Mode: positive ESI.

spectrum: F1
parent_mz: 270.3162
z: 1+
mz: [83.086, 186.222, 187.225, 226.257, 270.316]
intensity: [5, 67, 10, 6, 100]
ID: Composition C18H40N+; not identified further. Class: Organonitrogen compounds. (p = 0.98). Eluted at 363 s.
Annotated peaks: 270.316 = C18H40N+ precursor; 186.222 = C12H28N+; 83.086 = C6H11+

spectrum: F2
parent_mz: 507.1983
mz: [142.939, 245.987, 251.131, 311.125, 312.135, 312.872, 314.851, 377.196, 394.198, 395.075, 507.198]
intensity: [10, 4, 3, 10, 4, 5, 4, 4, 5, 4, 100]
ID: Unknown. Eluted at 366 s.

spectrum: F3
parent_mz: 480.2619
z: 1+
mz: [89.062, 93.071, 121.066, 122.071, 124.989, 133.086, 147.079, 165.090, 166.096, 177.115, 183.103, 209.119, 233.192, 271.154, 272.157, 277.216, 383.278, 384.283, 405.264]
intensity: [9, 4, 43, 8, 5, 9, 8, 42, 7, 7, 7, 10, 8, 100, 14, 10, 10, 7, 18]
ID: Likely formula C22H38O8S ([M+NH4]+, ion C22H42NO8S+). Class: Benzene and substituted derivatives. (p = 0.99). Eluted at 367 s.
Structure candidates for C22H38O8S [M+NH4]+, most likely first: CC(C)(C)CC(C)(C)c1ccc(OCCOCCOCCOCCOS(=O)(=O)O)cc1 (in silico) (22%); not listed (78%)
Annotated peaks: 383.278 = C22H39O5+; 277.216 = C18H29O2+; 271.154 = C14H23O5+; 233.192 = C16H25O+; 209.119 = C12H17O3+; 183.103 = C10H15O3+; 165.090 = C10H13O2+; 124.989 = C2H5O4S+; 121.066 = C8H9O+; 93.071 = C7H9+

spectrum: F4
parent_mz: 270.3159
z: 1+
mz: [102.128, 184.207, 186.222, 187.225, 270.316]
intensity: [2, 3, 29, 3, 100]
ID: Composition C18H40N+; not identified further. Class: Organonitrogen compounds. (p = 1.00). Eluted at 369 s.
Annotated peaks: 270.316 = C18H40N+ precursor; 186.222 = C12H28N+; 184.207 = C12H26N+; 102.128 = C6H16N+

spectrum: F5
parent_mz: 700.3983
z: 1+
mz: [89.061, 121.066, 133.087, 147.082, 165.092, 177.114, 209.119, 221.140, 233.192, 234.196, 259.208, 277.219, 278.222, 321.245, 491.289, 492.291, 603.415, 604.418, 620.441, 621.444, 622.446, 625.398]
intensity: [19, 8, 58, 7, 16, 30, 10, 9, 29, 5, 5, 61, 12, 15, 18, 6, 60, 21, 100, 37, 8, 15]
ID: Composition C32H62NO13S+; not identified further. (p = 0.93). Eluted at 377 s.
Annotated peaks: 625.398 = C31H61O10S+; 620.441 = C32H62NO10+; 603.415 = C32H59O10+; 491.289 = C24H43O10+; 209.119 = C12H17O3+; 165.092 = C10H13O2+; 121.066 = C8H9O+; 89.061 = C4H9O2+

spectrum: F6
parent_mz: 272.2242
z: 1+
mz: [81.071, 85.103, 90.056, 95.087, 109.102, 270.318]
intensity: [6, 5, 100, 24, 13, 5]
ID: Composition C15H30NO3+; not identified further. Class: Carboxylic acids and derivatives. (p = 1.00). Eluted at 379 s.
Annotated peaks: 109.102 = C8H13+; 95.087 = C7H11+; 90.056 = C3H8NO2+; 85.103 = C6H13+; 81.071 = C6H9+

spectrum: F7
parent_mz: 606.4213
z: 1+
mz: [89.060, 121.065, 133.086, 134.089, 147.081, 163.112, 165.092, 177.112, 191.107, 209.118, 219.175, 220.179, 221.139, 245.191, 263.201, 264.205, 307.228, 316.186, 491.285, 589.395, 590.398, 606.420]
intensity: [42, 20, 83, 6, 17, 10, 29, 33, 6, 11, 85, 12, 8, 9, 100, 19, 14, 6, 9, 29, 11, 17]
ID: Level 3: related to the [M+NH4]+ ion of Nonoxynol-9, CCCCCCCCCc1ccc(OCCOCCOCCOCCOCCOCCOCCOCCOCCO)cc1, with -C2H4 (-28.0313 Da). Ion C31H60NO10+, neutral C31H56O10. Treat the relationship as a lead only. Eluted at 389 s.
Annotated peaks: 606.420 = C31H60NO10+ precursor; 589.395 = C31H57O10+; 491.285 = C24H43O10+; 307.228 = C19H31O3+; 263.201 = C17H27O2+; 245.191 = C17H25O+; 219.175 = C15H23O+; 209.118 = C12H17O3+; 191.107 = C12H15O2+; 165.092 = C10H13O2+; 163.112 = C11H15O+; 121.065 = C8H9O+; 89.060 = C4H9O2+

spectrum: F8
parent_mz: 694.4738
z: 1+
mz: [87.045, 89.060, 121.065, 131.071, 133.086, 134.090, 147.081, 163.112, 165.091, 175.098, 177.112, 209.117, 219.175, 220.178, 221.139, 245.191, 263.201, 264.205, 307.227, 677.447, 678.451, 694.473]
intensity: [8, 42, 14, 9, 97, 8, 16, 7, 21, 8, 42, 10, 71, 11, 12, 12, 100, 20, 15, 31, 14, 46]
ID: Likely formula C35H64O12 ([M+NH4]+, ion C35H68NO12+). Class: Phenol ethers. (p = 0.97). Eluted at 389 s.
Annotated peaks: 694.473 = C35H68NO12+ precursor; 677.447 = C35H65O12+; 307.227 = C19H31O3+; 263.201 = C17H27O2+; 245.191 = C17H25O+; 219.175 = C15H23O+; 209.117 = C12H17O3+; 175.098 = C8H15O4+; 165.091 = C10H13O2+; 163.112 = C11H15O+; 121.065 = C8H9O+; 89.060 = C4H9O2+; 87.045 = C4H7O2+

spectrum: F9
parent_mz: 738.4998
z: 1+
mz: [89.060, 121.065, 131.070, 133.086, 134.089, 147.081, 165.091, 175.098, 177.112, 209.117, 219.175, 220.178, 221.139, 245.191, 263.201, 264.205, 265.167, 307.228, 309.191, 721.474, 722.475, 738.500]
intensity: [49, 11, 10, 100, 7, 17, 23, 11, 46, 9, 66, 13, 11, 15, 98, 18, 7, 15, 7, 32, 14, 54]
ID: Likely formula C37H68O13 ([M+NH4]+, ion C37H72NO13+). (p = 0.98). Eluted at 389 s.
Annotated peaks: 738.500 = C37H72NO13+ precursor; 721.474 = C37H69O13+; 309.191 = C14H29O7+; 307.228 = C19H31O3+; 265.167 = C12H25O6+; 263.201 = C17H27O2+; 245.191 = C17H25O+; 219.175 = C15H23O+; 209.117 = C12H17O3+; 175.098 = C8H15O4+; 165.091 = C10H13O2+; 121.065 = C8H9O+; 89.060 = C4H9O2+

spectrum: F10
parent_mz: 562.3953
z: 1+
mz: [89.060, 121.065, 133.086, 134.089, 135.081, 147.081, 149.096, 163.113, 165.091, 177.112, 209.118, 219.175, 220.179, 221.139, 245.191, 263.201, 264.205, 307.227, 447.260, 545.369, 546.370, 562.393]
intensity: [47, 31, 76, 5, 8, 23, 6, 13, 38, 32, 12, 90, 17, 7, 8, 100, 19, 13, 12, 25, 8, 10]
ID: Likely formula C29H52O9 ([M+NH4]+, ion C29H56NO9+). Class: Benzene and substituted derivatives. (p = 0.99). Eluted at 390 s.
Annotated peaks: 562.393 = C29H56NO9+ precursor; 545.369 = C29H53O9+; 447.260 = C22H39O9+; 307.227 = C19H31O3+; 263.201 = C17H27O2+; 245.191 = C17H25O+; 219.175 = C15H23O+; 209.118 = C12H17O3+; 165.091 = C10H13O2+; 163.113 = C11H15O+; 149.096 = C10H13O+; 135.081 = C9H11O+; 121.065 = C8H9O+; 89.060 = C4H9O2+

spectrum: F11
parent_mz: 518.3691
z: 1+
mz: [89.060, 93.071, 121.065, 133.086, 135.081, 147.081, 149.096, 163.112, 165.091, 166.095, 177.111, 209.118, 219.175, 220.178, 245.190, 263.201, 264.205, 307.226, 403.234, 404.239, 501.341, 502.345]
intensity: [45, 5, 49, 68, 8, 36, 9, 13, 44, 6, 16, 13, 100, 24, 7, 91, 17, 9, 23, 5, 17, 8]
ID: Likely formula C27H48O8 ([M+NH4]+, ion C27H52NO8+). Class: Benzene and substituted derivatives. (p = 0.98). Eluted at 391 s.
Annotated peaks: 501.341 = C27H49O8+; 403.234 = C20H35O8+; 263.201 = C17H27O2+; 245.190 = C17H25O+; 219.175 = C15H23O+; 209.118 = C12H17O3+; 165.091 = C10H13O2+; 163.112 = C11H15O+; 149.096 = C10H13O+; 135.081 = C9H11O+; 121.065 = C8H9O+; 93.071 = C7H9+

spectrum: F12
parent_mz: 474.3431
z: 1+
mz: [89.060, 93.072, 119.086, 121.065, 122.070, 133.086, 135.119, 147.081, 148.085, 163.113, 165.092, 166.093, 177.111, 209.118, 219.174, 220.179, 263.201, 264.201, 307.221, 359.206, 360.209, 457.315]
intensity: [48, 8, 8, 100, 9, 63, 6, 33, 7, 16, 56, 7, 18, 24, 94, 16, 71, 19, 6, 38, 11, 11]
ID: Likely formula C25H44O7 ([M+NH4]+, ion C25H48NO7+). (p = 0.94). Eluted at 392 s.
Annotated peaks: 457.315 = C25H45O7+; 359.206 = C18H31O7+; 219.174 = C15H23O+; 209.118 = C12H17O3+; 165.092 = C10H13O2+; 163.113 = C11H15O+; 121.065 = C8H9O+; 119.086 = C9H11+

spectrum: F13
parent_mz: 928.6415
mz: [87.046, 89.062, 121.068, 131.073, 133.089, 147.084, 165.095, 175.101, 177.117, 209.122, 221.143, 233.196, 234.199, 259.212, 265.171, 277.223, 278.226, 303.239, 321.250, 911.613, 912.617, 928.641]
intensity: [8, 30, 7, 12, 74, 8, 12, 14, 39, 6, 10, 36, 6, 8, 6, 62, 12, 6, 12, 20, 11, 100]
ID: Not annotated. Eluted at 400 s.

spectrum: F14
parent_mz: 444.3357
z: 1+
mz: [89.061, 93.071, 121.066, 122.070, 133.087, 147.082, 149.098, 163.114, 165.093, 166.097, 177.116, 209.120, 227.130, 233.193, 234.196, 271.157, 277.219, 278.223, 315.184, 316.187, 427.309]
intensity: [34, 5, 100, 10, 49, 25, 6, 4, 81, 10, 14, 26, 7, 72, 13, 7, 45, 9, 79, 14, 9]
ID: Composition C24H46NO6+; not identified further. Class: Benzene and substituted derivatives. (p = 1.00). Eluted at 406 s.
Annotated peaks: 427.309 = C24H43O6+; 315.184 = C16H27O6+; 271.157 = C14H23O5+; 233.193 = C16H25O+; 227.130 = C12H19O4+; 165.093 = C10H13O2+; 163.114 = C11H15O+; 149.098 = C10H13O+; 121.066 = C8H9O+; 93.071 = C7H9+

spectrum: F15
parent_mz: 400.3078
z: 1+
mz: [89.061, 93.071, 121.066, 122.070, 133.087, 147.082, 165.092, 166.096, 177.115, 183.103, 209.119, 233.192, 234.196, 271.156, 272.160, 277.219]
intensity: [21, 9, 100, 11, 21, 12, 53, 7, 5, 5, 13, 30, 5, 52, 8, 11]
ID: Likely formula C22H38O5 ([M+NH4]+, ion C22H42NO5+). (p = 0.98). Eluted at 407 s.
Structure candidates for C22H38O5 [M+NH4]+, most likely first: Triton X-45(n=4), CC(C)(C)CC(C)(C)c1ccc(OCCOCCOCCOCCO)cc1 (32%); not listed (68%)
Annotated peaks: 271.156 = C14H23O5+; 209.119 = C12H17O3+; 183.103 = C10H15O3+; 165.092 = C10H13O2+; 121.066 = C8H9O+; 93.071 = C7H9+

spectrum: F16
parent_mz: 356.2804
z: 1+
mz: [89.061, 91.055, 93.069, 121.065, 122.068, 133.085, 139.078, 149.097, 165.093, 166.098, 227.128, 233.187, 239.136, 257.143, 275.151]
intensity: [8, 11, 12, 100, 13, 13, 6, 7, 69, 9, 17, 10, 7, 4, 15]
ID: Likely formula C20H34O4 ([M+NH4]+, ion C20H38NO4+). (p = 0.98). Eluted at 417 s.
Structure candidates for C20H34O4 [M+NH4]+, most likely first: CC(C)(C)CC(C)(C)c1ccc(OCCOCCOCCO)cc1 (50%); not listed (50%)
Annotated peaks: 227.128 = C12H19O4+; 165.093 = C10H13O2+; 149.097 = C10H13O+; 121.065 = C8H9O+; 93.069 = C7H9+; 91.055 = C7H7+

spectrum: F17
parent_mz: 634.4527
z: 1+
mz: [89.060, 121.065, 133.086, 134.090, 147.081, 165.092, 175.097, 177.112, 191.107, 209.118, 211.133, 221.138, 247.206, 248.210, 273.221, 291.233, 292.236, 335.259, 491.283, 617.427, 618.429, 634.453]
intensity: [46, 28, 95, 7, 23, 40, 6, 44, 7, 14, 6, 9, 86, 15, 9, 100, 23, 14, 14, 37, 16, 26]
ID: Tentative: Nonoxynol-9 (C33H60O10, [M+NH4]+), CCCCCCCCCc1ccc(OCCOCCOCCOCCOCCOCCOCCOCCOCCO)cc1, or a close isomer. Class: Benzenoids > Phenol ethers. Eluted at 421 s.
Annotated peaks: 634.453 = C33H64NO10+ precursor; 617.427 = C33H61O10+; 491.283 = C24H43O10+; 335.259 = C21H35O3+; 291.233 = C19H31O2+; 273.221 = C19H29O+; 247.206 = C17H27O+; 211.133 = C12H19O3+; 209.118 = C12H17O3+; 191.107 = C12H15O2+; 175.097 = C8H15O4+; 165.092 = C10H13O2+; 121.065 = C8H9O+; 89.060 = C4H9O2+

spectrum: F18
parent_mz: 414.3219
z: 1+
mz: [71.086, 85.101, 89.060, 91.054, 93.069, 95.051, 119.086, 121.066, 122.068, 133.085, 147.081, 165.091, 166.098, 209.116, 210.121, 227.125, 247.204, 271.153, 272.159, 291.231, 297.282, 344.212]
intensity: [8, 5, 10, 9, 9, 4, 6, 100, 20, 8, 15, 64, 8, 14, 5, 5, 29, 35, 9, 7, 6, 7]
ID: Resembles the [M+NH4]+ spectrum of MG 18:3 (m/z 370.2952); the precursor differs by +C2H4O. That gives C23H40O5 ([M+NH4]+). The link is tentative. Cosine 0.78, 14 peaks. Eluted at 431 s.
Annotated peaks: 271.153 = C14H23O5+; 165.091 = C10H13O2+; 121.066 = C8H9O+; 95.051 = C6H7O+; 93.069 = C7H9+; 85.101 = C6H13+; 71.086 = C5H11+

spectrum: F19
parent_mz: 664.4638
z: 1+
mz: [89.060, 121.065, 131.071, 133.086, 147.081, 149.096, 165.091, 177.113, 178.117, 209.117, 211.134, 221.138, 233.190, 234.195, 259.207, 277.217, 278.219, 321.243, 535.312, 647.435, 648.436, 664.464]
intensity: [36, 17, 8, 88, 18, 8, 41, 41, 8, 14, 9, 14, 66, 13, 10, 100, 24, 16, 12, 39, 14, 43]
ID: Likely formula C34H62O11 ([M+NH4]+, ion C34H66NO11+). (p = 0.94). Eluted at 432 s.
Structure candidates for C34H62O11 [M+NH4]+, most likely first: Oxtoxynol-10, CC(C)(C)CC(C)(C)c1ccc(OCCOCCOCCOCCOCCOCCOCCOCCOCCOCCO)cc1 (47%); CCCCCCCCc1ccc(OCCOCCOCCOCCOCCOCCOCCOCCOCCOCCO)cc1 (9%); CCCCCC(C)(C)c1ccc(OCCOCCOCCOCCOCCOCCOCCOCCOCCOCCO)cc1 (3%); not listed (41%)
Annotated peaks: 664.464 = C34H66NO11+ precursor; 647.435 = C34H63O11+; 535.312 = C26H47O11+; 321.243 = C20H33O3+; 277.217 = C18H29O2+; 259.207 = C18H27O+; 233.190 = C16H25O+; 211.134 = C12H19O3+; 209.117 = C12H17O3+; 165.091 = C10H13O2+; 149.096 = C10H13O+; 121.065 = C8H9O+; 89.060 = C4H9O2+

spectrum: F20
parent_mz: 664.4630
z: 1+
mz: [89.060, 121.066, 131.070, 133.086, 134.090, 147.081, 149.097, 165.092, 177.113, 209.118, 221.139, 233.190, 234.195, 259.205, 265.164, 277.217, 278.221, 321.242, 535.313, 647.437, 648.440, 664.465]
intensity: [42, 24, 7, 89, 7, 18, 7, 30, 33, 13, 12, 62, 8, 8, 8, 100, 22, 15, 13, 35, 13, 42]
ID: Likely formula C34H62O11 ([M+NH4]+, ion C34H66NO11+). (p = 0.94). Eluted at 434 s.
Structure candidates for C34H62O11 [M+NH4]+, most likely first: Oxtoxynol-10, CC(C)(C)CC(C)(C)c1ccc(OCCOCCOCCOCCOCCOCCOCCOCCOCCOCCO)cc1 (47%); CCCCCCCCc1ccc(OCCOCCOCCOCCOCCOCCOCCOCCOCCOCCO)cc1 (9%); CCCCCC(C)(C)c1ccc(OCCOCCOCCOCCOCCOCCOCCOCCOCCOCCO)cc1 (3%); not listed (41%)
Annotated peaks: 664.465 = C34H66NO11+ precursor; 647.437 = C34H63O11+; 535.313 = C26H47O11+; 321.242 = C20H33O3+; 277.217 = C18H29O2+; 265.164 = C12H25O6+; 259.205 = C18H27O+; 233.190 = C16H25O+; 209.118 = C12H17O3+; 165.092 = C10H13O2+; 149.097 = C10H13O+; 121.066 = C8H9O+; 89.060 = C4H9O2+

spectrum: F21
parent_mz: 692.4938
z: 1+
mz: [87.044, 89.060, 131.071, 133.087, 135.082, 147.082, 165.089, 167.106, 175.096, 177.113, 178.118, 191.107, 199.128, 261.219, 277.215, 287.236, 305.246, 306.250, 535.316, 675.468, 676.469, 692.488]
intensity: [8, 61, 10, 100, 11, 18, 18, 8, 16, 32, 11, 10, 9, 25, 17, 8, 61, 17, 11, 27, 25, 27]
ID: Composition C36H70NO11+; not identified further. (p = 0.99). Eluted at 439 s.
Annotated peaks: 692.488 = C36H70NO11+ precursor; 676.469 = C35H66NO11+; 675.468 = C36H67O11+; 535.316 = C26H47O11+; 287.236 = C20H31O+; 277.215 = C18H29O2+; 191.107 = C12H15O2+; 175.096 = C8H15O4+; 167.106 = C10H15O2+; 135.082 = C9H11O+; 89.060 = C4H9O2+; 87.044 = C4H7O2+

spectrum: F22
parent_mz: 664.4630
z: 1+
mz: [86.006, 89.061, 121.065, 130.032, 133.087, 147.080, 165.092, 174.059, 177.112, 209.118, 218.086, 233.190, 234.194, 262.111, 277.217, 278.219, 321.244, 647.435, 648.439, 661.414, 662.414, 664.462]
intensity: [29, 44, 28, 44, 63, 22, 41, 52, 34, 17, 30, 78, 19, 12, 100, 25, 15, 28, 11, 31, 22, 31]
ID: Likely formula C34H62O11 ([M+NH4]+, ion C34H66NO11+). (p = 0.94). Eluted at 450 s.
Structure candidates for C34H62O11 [M+NH4]+, most likely first: Oxtoxynol-10, CC(C)(C)CC(C)(C)c1ccc(OCCOCCOCCOCCOCCOCCOCCOCCOCCOCCO)cc1 (14%); CCCCCCCCc1ccc(OCCOCCOCCOCCOCCOCCOCCOCCOCCOCCO)cc1 (10%); CCCCCC(C)(C)c1ccc(OCCOCCOCCOCCOCCOCCOCCOCCOCCOCCO)cc1 (5%); not listed (71%)
Annotated peaks: 664.462 = C34H66NO11+ precursor; 647.435 = C34H63O11+; 321.244 = C20H33O3+; 277.217 = C18H29O2+; 262.111 = C14H16NO4+; 233.190 = C16H25O+; 209.118 = C12H17O3+; 165.092 = C10H13O2+; 121.065 = C8H9O+; 89.061 = C4H9O2+

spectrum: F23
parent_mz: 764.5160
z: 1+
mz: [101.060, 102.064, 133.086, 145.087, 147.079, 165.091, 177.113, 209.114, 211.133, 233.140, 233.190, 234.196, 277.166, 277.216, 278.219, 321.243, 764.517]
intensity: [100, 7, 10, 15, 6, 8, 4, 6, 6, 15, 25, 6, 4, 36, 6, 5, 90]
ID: Likely formula C39H70O13 ([M+NH4]+, ion C39H74NO13+). (p = 0.97). Eluted at 450 s.
Structure candidates for C39H70O13 [M+NH4]+, most likely first: CCCCCCCCc1ccc(OCCOCCOCCOCCOCCOCCOCCOCCOCCOCCOCCOC(=O)CC)cc1 (in silico) (8%); CCCCCCCCc1ccc(OCCOCCOCCOCCOCCOCCOCCOCCOCCOCCOCCC(=O)OCC)cc1 (8%); CCC(=O)OCCOCCOCCOCCOCCOCCOCCOCCOCCOCCOCCOc1ccc(C(C)(C)CC(C)(C)C)cc1 (in silico) (5%); not listed (79%)
Annotated peaks: 764.517 = C39H74NO13+ precursor; 321.243 = C20H33O3+; 277.216 = C18H29O2+; 277.166 = C13H25O6+; 233.190 = C16H25O+; 233.140 = C11H21O5+; 211.133 = C12H19O3+; 165.091 = C10H13O2+; 145.087 = C7H13O3+; 101.060 = C5H9O2+

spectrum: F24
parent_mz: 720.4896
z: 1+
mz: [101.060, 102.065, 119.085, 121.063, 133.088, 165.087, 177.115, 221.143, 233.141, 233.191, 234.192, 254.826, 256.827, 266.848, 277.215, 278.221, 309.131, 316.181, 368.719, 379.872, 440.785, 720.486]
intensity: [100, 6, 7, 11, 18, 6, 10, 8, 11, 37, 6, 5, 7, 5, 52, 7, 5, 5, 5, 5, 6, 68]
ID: Likely formula C37H66O12 ([M+NH4]+, ion C37H70NO12+). (p = 0.96). Eluted at 453 s.
Structure candidates for C37H66O12 [M+NH4]+, most likely first: CCCCCCCCc1ccc(OCCOCCOCCOCCOCCOCCOCCOCCOCCOCCOC(=O)CC)cc1 (in silico) (16%); CCC(=O)OCCOCCOCCOCCOCCOCCOCCOCCOCCOCCOc1ccc(C(C)(C)CC(C)(C)C)cc1 (in silico) (6%); CCCCCCCCc1ccc(OCCOCCOCCOCCOCCOCCOCCOCCOCCOCCC(=O)OCC)cc1 (5%); not listed (73%)
Annotated peaks: 720.486 = C37H70NO12+ precursor; 277.215 = C18H29O2+; 233.191 = C16H25O+; 119.085 = C9H11+; 101.060 = C5H9O2+

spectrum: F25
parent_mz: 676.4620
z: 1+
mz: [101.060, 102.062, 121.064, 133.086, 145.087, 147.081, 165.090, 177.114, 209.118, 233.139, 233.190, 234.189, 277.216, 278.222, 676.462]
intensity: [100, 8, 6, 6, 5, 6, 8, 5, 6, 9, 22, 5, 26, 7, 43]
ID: Likely formula C35H62O11 ([M+NH4]+, ion C35H66NO11+). Class: Benzene and substituted derivatives. (p = 0.98). Eluted at 455 s.
Structure candidates for C35H62O11 [M+NH4]+, most likely first: CCC(=O)OCCOCCOCCOCCOCCOCCOCCOCCOCCOc1ccc(C(C)(C)CC(C)(C)C)cc1 (in silico) (11%); not listed (89%)
Annotated peaks: 676.462 = C35H66NO11+ precursor; 277.216 = C18H29O2+; 233.190 = C16H25O+; 233.139 = C11H21O5+; 209.118 = C12H17O3+; 165.090 = C10H13O2+; 145.087 = C7H13O3+; 121.064 = C8H9O+; 101.060 = C5H9O2+

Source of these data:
MS platform: maXis
Sample metadata: method: C18 RP-UHPLC, Bruker maXis Impact; run type: blank
Dataset: SEED - HNRC MIBI HIV fecal samples 04042019
Keywords: CMI, SEED, HIV, fecal, Human
